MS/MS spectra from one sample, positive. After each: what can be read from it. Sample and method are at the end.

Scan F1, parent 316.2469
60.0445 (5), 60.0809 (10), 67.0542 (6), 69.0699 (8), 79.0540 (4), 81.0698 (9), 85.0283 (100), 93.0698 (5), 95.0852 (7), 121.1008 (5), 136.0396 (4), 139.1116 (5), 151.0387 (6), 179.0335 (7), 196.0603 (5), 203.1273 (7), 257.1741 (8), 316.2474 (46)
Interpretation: acylcarnitine; CAR 10:0; C17H33NO4; [M+H]+. The spectrum gives chain length, not branching or attachment site. Elutes at 5.6 min.
Peak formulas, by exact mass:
60.0445 C2H6NO+
60.0809 C3H10N+
67.0542 C5H7+
69.0699 C5H9+
79.0540 C6H7+
81.0698 C6H9+
85.0283 C4H5O2+
93.0698 C7H9+
95.0852 C7H11+
121.1008 C9H13+ (C8H21NO4 lost)
139.1116 C9H15O+ (C8H19NO3 lost)
203.1273 C10H19O4+ (C7H15N lost)
257.1741 C14H25O4+ (C3H9N lost)
316.2474 C17H34NO4+ precursor

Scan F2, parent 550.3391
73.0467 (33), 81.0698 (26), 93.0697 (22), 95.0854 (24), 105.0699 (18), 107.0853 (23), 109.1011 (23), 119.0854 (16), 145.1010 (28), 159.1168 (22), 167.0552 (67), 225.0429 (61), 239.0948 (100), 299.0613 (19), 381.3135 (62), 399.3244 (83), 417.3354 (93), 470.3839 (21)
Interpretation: Ion formula C27H52NO8S+; adduct and structure open. Likely class: Steroids and steroid derivatives. Elutes at 6.0 min.
Peak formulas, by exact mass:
81.0698 C6H9+
93.0697 C7H9+
95.0854 C7H11+
105.0699 C8H9+
107.0853 C8H11+
109.1011 C8H13+
119.0854 C9H11+
145.1010 C11H13+
159.1168 C12H15+
167.0552 C5H11O6+
225.0429 C7H13O6S+
239.0948 C9H19O5S+
470.3839 C27H52NO5+ (SO3 lost)

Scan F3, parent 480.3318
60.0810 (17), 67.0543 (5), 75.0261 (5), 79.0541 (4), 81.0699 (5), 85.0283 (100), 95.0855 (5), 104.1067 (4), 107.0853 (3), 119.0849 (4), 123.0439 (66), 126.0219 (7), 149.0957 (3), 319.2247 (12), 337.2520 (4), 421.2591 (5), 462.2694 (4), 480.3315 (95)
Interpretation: Fragments are those of a acylcarnitine. Mass fits CAR 20:4;O2, C27H45NO6, as [M+H]+. Elutes at 5.8 min.
Peak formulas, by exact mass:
60.0810 C3H10N+
67.0543 C5H7+
81.0699 C6H9+
85.0283 C4H5O2+
95.0855 C7H11+
104.1067 C5H14NO+
123.0439 C7H7O2+
421.2591 C24H37O6+ (C3H9N lost)
480.3315 C27H46NO6+ precursor

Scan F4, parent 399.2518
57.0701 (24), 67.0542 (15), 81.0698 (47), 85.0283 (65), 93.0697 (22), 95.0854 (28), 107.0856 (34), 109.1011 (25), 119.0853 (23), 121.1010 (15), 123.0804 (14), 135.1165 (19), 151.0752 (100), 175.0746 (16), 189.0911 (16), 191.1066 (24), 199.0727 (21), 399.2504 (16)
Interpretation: Formula only (level 4): ion C25H35O4+; adduct uncertain. Elutes at 7.6 min.
Peak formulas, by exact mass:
57.0701 C4H9+
67.0542 C5H7+
81.0698 C6H9+
85.0283 C4H5O2+
93.0697 C7H9+
95.0854 C7H11+
107.0856 C8H11+
109.1011 C8H13+
119.0853 C9H11+
121.1010 C9H13+
123.0804 C8H11O+
135.1165 C10H15+
151.0752 C9H11O2+
175.0746 C11H11O2+
189.0911 C12H13O2+
191.1066 C12H15O2+
399.2504 C25H35O4+ precursor

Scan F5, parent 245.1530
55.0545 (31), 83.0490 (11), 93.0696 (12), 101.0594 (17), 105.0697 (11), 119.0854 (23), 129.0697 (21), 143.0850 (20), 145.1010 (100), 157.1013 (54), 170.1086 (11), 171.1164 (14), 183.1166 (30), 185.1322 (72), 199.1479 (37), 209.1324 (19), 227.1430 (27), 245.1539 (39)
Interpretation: Ion formula C16H21O2+; adduct and structure open. Elutes at 5.7 min.
Peak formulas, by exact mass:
55.0545 C4H7+ (C12H14O2 lost)
83.0490 C5H7O+ (C11H14O lost)
93.0696 C7H9+ (C9H12O2 lost)
101.0594 C5H9O2+ (C11H12 lost)
105.0697 C8H9+ (C8H12O2 lost)
119.0854 C9H11+ (C7H10O2 lost)
129.0697 C10H9+ (C6H12O2 lost)
143.0850 C11H11+ (C5H10O2 lost)
145.1010 C11H13+ (C5H8O2 lost)
157.1013 C12H13+ (C4H8O2 lost)
170.1086 C13H14+•
171.1164 C13H15+ (C3H6O2 lost)
183.1166 C14H15+ (C2H6O2 lost)
185.1322 C14H17+ (C2H4O2 lost)
199.1479 C15H19+ (CH2O2 lost)
209.1324 C16H17+ (2 H2O lost)
227.1430 C16H19O+ (H2O lost)
245.1539 C16H21O2+ precursor

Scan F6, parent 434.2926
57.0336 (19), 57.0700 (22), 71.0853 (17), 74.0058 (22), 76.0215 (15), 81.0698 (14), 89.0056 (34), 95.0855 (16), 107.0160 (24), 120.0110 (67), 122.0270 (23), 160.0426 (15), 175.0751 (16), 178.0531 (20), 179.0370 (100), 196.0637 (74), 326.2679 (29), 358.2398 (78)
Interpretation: Ion C22H44NO5S+, likely [M+H]+ of C22H43NO5S; structure open. Likely class: Carboxylic acids and derivatives. Elutes at 7.8 min.
Peak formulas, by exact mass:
57.0336 C3H5O+
57.0700 C4H9+
71.0853 C5H11+
74.0058 C2H4NS+
76.0215 C2H6NS+
81.0698 C6H9+
89.0056 C3H5OS+
95.0855 C7H11+
107.0160 C3H7O2S+
120.0110 C3H6NO2S+
122.0270 C3H8NO2S+
160.0426 C6H10NO2S+
175.0751 C11H11O2+
178.0531 C6H12NO3S+
179.0370 C6H11O4S+
196.0637 C6H14NO4S+
326.2679 C19H36NO3+ (C3H8O2S lost)
358.2398 C19H36NO3S+ (C3H8O2 lost)
Possible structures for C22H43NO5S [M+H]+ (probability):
0.50 CCCCCCCCCCCCCCCC(=O)NC(CSCC(O)CO)C(=O)O
0.09 CCCCCCCCCCCCCCCC(=O)NC(CSC(CO)CO)C(=O)O
0.41 none of these

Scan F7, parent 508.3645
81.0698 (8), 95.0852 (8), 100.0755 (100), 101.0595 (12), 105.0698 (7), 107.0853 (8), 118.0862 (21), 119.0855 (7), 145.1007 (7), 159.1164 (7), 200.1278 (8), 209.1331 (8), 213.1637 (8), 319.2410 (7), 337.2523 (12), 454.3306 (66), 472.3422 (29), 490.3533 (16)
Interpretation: Tentative composition C29H50NO6+. Elutes at 5.8 min.
Peak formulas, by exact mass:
81.0698 C6H9+
95.0852 C7H11+
100.0755 C5H10NO+
101.0595 C5H9O2+
105.0698 C8H9+
107.0853 C8H11+
118.0862 C5H12NO2+
119.0855 C9H11+
145.1007 C11H13+
159.1164 C12H15+
200.1278 C10H18NO3+
209.1331 C16H17+
213.1637 C16H21+
454.3306 C29H44NO3+ (3 H2O lost)
472.3422 C29H46NO4+ (2 H2O lost)
490.3533 C29H48NO5+ (H2O lost)
Possible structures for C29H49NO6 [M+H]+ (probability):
0.08 Val-gMCA, CC(C)C(NC(=O)CCC(C)C1CCC2C3C(O)C(O)C4CC(O)CCC4(C)C3CCC12C)C(=O)O (in silico)
0.07 Val-CA, CC(C)C(NC(=O)CCC(C)C1CCC2C3C(O)CC4CC(O)CCC4(C)C3CC(O)C12C)C(=O)O
0.85 none of these

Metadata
Organism or sample type: Mus musculus
Acquired on: Q Exactive
Study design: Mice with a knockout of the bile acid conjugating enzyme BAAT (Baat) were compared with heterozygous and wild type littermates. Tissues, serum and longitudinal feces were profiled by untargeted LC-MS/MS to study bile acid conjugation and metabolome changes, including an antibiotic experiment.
Material: feces
Genotype: wild type
Extract: 70% methanol
Data set: BAAT knockout mouse metabolome
Tags: Mouse, bile acid, BAAT
